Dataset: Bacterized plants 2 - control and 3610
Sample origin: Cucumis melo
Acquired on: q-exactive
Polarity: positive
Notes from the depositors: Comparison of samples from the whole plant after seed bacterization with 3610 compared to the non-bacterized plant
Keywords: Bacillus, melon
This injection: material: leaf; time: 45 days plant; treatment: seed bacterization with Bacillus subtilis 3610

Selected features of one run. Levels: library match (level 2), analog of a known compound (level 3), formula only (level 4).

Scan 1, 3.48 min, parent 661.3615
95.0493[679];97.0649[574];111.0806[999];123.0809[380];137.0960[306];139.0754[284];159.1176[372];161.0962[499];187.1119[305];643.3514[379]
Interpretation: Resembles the [M+H-H2O]+ spectrum of 3-Epi-Isocucurbitacin D (CC(C)(O)C=CC(=O)C(C)(O)C1C(O)CC2(C)C3CC=C4C(CC(=O)C(O)C4(C)C)C3(C)C(=O)CC12C, m/z 499.3054); the precursor differs by +C6H10O5. That gives C36H53O11+. Most simply a hexose added (glycoside), position undetermined. The formula is firmer than the structure.
Fragment ions: m/z 95.0493 C6H7O+; m/z 97.0649 C6H9O+; m/z 111.0806 C7H11O+; m/z 123.0809 C8H11O+; m/z 137.0960 C9H13O+; m/z 139.0754 C8H11O2+; m/z 159.1176 C12H15+; m/z 161.0962 C11H13O+; m/z 187.1119 C13H15O+

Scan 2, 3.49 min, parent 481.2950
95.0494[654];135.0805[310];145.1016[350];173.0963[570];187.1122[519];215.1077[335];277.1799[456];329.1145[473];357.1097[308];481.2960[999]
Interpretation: The ion is C30H41O5+. Possibly formed in the source.
Fragment ions: m/z 95.0494 C6H7O+; m/z 135.0805 C9H11O+; m/z 145.1016 C11H13+; m/z 173.0963 C12H13O+; m/z 187.1122 C13H15O+; m/z 215.1077 C14H15O2+; m/z 277.1799 C17H25O3+; m/z 481.2960 C30H41O5+ (precursor)

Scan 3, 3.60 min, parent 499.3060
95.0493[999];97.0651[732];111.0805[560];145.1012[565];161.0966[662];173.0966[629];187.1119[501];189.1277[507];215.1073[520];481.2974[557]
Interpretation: The ion is C30H43O6+. Class: Steroids and steroid derivatives.
Fragment ions: m/z 95.0493 C6H7O+; m/z 97.0651 C6H9O+; m/z 111.0805 C7H11O+; m/z 145.1012 C11H13+; m/z 161.0966 C11H13O+; m/z 173.0966 C12H13O+; m/z 187.1119 C13H15O+; m/z 189.1277 C13H17O+; m/z 215.1073 C14H15O2+

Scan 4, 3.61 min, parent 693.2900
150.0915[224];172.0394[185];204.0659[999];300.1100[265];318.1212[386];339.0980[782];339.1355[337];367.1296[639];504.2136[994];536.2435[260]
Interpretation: Not annotated.

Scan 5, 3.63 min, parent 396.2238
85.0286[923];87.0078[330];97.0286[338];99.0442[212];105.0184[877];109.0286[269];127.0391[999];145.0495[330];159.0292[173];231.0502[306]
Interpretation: C17H34NO9+; most likely C17H30O9 as [M+NH4]+. No structure assigned.
Chance of each structure for C17H30O9 [M+NH4]+: CCCCCCCCOC1OC(COC(=O)CC(=O)O)C(O)C(O)C1O (in silico) (0.17); none of these (0.83)
Fragment ions: m/z 85.0286 C4H5O2+; m/z 87.0078 C3H3O3+; m/z 97.0286 C5H5O2+; m/z 99.0442 C5H7O2+; m/z 105.0184 C3H5O4+; m/z 109.0286 C6H5O2+; m/z 127.0391 C6H7O3+; m/z 145.0495 C6H9O4+; m/z 159.0292 C6H7O5+

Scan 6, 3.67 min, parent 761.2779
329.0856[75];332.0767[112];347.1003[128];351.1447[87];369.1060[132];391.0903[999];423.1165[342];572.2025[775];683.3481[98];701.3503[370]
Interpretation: Unassigned.

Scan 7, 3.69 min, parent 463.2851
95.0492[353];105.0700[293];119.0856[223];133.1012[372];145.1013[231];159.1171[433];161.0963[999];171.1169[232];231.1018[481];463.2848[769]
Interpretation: The ion is C30H39O4+.
Fragment ions: m/z 95.0492 C6H7O+; m/z 105.0700 C8H9+; m/z 119.0856 C9H11+; m/z 133.1012 C10H13+; m/z 145.1013 C11H13+; m/z 159.1171 C12H15+; m/z 161.0963 C11H13O+; m/z 171.1169 C13H15+; m/z 231.1018 C14H15O3+; m/z 463.2848 C30H39O4+ (precursor)

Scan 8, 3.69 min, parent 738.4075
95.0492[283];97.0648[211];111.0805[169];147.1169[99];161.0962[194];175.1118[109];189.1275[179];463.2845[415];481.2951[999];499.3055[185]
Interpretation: Cucurbitacin B 2-O-beta-D-glucoside, C38H56O13, [M+NH4]+, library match (level 2). SMILES C12(C)C(=O)CC3(C)C(C(C)(O)C(=O)C=CC(C)(C)OC(C)=O)C(O)CC3(C)C1CC=C1C2CC(OC2OC(CO)C(O)C(O)C2O)C(=O)C1(C)C A positional isomer or stereoisomer could give the same spectrum.
Fragment ions: m/z 95.0492 C6H7O+; m/z 97.0648 C6H9O+; m/z 111.0805 C7H11O+; m/z 147.1169 C11H15+; m/z 161.0962 C11H13O+; m/z 175.1118 C12H15O+; m/z 189.1275 C13H17O+; m/z 481.2951 C30H41O5+
